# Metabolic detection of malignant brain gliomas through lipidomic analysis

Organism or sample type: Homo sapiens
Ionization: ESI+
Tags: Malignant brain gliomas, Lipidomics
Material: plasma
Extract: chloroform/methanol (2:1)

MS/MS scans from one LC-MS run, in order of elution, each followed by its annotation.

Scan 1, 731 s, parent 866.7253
67.0551[79.7] "C5H7+"
69.0707[39.8] "C5H9+"
79.0550[44.4] "C6H7+"
81.0707[100.0] "C6H9+"
83.0864[34.9] "C6H11+"
91.0550[44.6] "C7H7+"
93.0706[54.3] "C7H9+"
95.0862[95.0] "C7H11+"
105.0706[32.8] "C8H9+"
107.0861[43.2] "C8H11+"
109.1019[40.3] "C8H13+"
119.0860[32.8] "C9H11+"
121.1016[42.9] "C9H13+"
159.1171[38.0] "C12H15+"
367.3366[39.4] "C27H43+"
399.3629[72.4] "C28H47O+"
545.4579[36.7] "C35H61O4+"
547.4727[32.1] "C35H63O4+"
Result: The ion is C55H96NO6+. Likely class: Glycerolipids.

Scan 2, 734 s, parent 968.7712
67.0551[71.3] "C5H7+"
79.0550[62.2] "C6H7+"
81.0706[80.5] "C6H9+"
91.0549[100.0] "C7H7+"
93.0706[56.2] "C7H9+"
95.0862[65.5] "C7H11+"
105.0705[52.6] "C8H9+"
109.1018[26.9] "C8H13+"
117.0704[31.9] "C9H9+"
119.0860[49.6] "C9H11+"
121.1017[29.2] "C9H13+"
131.0859[36.0] "C10H11+"
133.1016[35.5] "C10H13+"
184.0738[29.6]
203.1797[29.1] "C15H23+"
337.2739[30.3] "C21H37O3+"
623.5048[66.3] "C41H67O4+"
647.5037[60.7] "C43H67O4+"
Result: [M+NH4]+ of TG 60:12, C63H98O6 (rule-based lipid annotation). Sum composition; the individual chains are not resolved.

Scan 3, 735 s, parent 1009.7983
71.0863[19.9] "C5H11+"
81.0707[45.7] "C6H9+"
83.0862[22.0] "C6H11+"
88.1128[100.0] "C5H14N+"
91.9364[20.9]
95.0862[62.5] "C7H11+"
97.1019[10.3] "C7H13+"
107.0862[9.7] "C8H11+"
109.1019[32.4] "C8H13+"
263.2354[14.8] "C13H31N2O3+"
575.5051[9.3]
611.4771[18.8]
643.5060[88.3] "C39H67N2O5+"
644.5125[42.5]
645.5069[8.5] "C47H65O+"
647.4510[8.4]
735.5026[24.6]
736.5113[22.4] "C49H68O5+•"
Result: The ion is C65H105N2O6+. This ion alone may not settle the call.

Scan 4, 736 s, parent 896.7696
67.0551[88.4] "C5H7+"
69.0707[20.8] "C5H9+"
79.0550[40.6] "C6H7+"
81.0707[100.0] "C6H9+"
82.0740[14.8]
83.0864[16.4] "C6H11+"
91.0549[26.7] "C7H7+"
93.0706[54.3] "C7H9+"
95.0862[79.6] "C7H11+"
107.0862[30.2] "C8H11+"
109.1018[38.3] "C8H13+"
121.1017[28.9] "C9H13+"
135.1170[17.0] "C10H15+"
597.4883[35.3] "C39H65O4+"
598.4924[75.7]
599.4992[54.6]
600.5068[46.2]
601.5117[19.1]
Result: Best ion formula, uncertain: C57H102NO6+.

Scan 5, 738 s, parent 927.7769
67.0551[14.3] "C5H7+"
74.0972[18.8] "C4H12N+"
81.0705[20.8] "C6H9+"
85.1020[7.0] "C6H13+"
93.0705[16.9] "C7H9+"
95.0862[18.0] "C7H11+"
102.1284[100.0] "C6H16N+"
109.1015[5.3] "C8H13+"
119.0860[4.0] "C9H11+"
184.0738[17.5] "C9H12O4+•"
597.4898[12.6]
879.7410[18.3]
Result: The ion is C57H103N2O7+. This ion alone may not settle the call.

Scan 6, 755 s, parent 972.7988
69.0708[34.8] "C5H9+"
79.0551[63.2] "C6H7+"
81.0707[90.3] "C6H9+"
83.0864[27.0] "C6H11+"
91.0549[100.0] "C7H7+"
93.0706[68.5] "C7H9+"
95.0862[77.1] "C7H11+"
105.0705[53.1] "C8H9+"
107.0861[31.2] "C8H11+"
109.1018[28.4] "C8H13+"
117.0704[41.9] "C9H9+"
119.0860[52.9] "C9H11+"
121.1017[32.9] "C9H13+"
131.0860[44.0] "C10H11+"
133.1014[45.0] "C10H13+"
145.1013[29.4] "C11H13+"
625.5178[36.4]
651.5352[92.8] "C43H71O4+"
Result: Lipid: TG 60:10 (C63H102O6, [M+NH4]+).

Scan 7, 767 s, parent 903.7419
67.0551[9.9] "C5H7+"
69.0708[4.2] "C5H9+"
74.0973[4.2]
79.0552[3.3] "C6H7+"
81.0707[13.4] "C6H9+"
83.0863[3.8] "C6H11+"
93.0704[4.0] "C7H9+"
95.0862[9.9] "C7H11+"
97.1022[2.3] "C7H13+"
109.1015[3.8] "C8H13+"
121.1018[3.8] "C9H13+"
135.1177[2.3] "C10H15+"
599.4988[2.9]
601.5220[5.2]
602.5163[2.2]
621.4909[3.1]
623.5038[5.7]
903.7417[100.0] "C57H100NaO6+ (precursor)"
Result: Ion C57H100NaO6+, likely [M+Na]+ of C57H100O6; structure open. Likely class: Glycerolipids.

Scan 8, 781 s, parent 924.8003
67.0551[30.1] "C5H7+"
69.0707[23.6] "C5H9+"
71.0863[14.7] "C5H11+"
79.0550[17.9] "C6H7+"
81.0707[42.6] "C6H9+"
83.0864[21.8] "C6H11+"
91.0549[24.1] "C7H7+"
93.0706[21.4] "C7H9+"
95.0862[43.4] "C7H11+"
105.0705[14.0] "C8H9+"
109.1019[16.5] "C8H13+"
119.0861[13.8] "C9H11+"
121.1016[18.2] "C9H13+"
577.5199[100.0] "C37H69O4+"
578.5233[24.2]
603.5361[19.7] "C39H71O4+"
625.5182[17.5]
651.5359[17.4] "C43H71O4+"
Result: Best ion formula, uncertain: C59H106NO6+.

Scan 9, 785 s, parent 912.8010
67.0550[50.2] "C5H7+"
79.0551[22.9] "C6H7+"
81.0706[55.2] "C6H9+"
85.1020[22.4] "C6H13+"
91.0549[34.0] "C7H7+"
93.0704[23.8] "C7H9+"
95.0862[42.5] "C7H11+"
105.0705[23.6] "C8H9+"
109.1015[23.4] "C8H13+"
119.0860[22.4] "C9H11+"
121.1015[23.5] "C9H13+"
203.1792[29.0] "C15H23+"
264.2690[31.4] "C18H34N+"
287.2383[22.0] "C20H31O+"
591.5352[100.0] "C38H71O4+"
592.5377[24.8]
613.5181[21.7]
625.5177[20.0]
Result: The ion is C58H106NO6+. Likely class: Glycerolipids.

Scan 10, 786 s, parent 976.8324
79.0552[51.0] "C6H7+"
81.0706[85.7] "C6H9+"
91.0549[100.0] "C7H7+"
93.0705[56.0] "C7H9+"
95.0861[69.9] "C7H11+"
105.0704[75.3] "C8H9+"
109.1017[39.1] "C8H13+"
117.0704[37.1] "C9H9+"
119.0856[49.3] "C9H11+"
121.1017[36.5] "C9H13+"
131.0860[43.3] "C10H11+"
133.1017[47.7] "C10H13+"
203.1804[39.7] "C15H23+"
627.5399[45.8]
629.5483[41.3]
631.5670[33.2] "C41H75O4+"
655.5670[73.8] "C43H75O4+"
675.5352[46.7] "C45H71O4+"
Result: The ion is C63H110NO6+. Likely class: Glycerolipids.
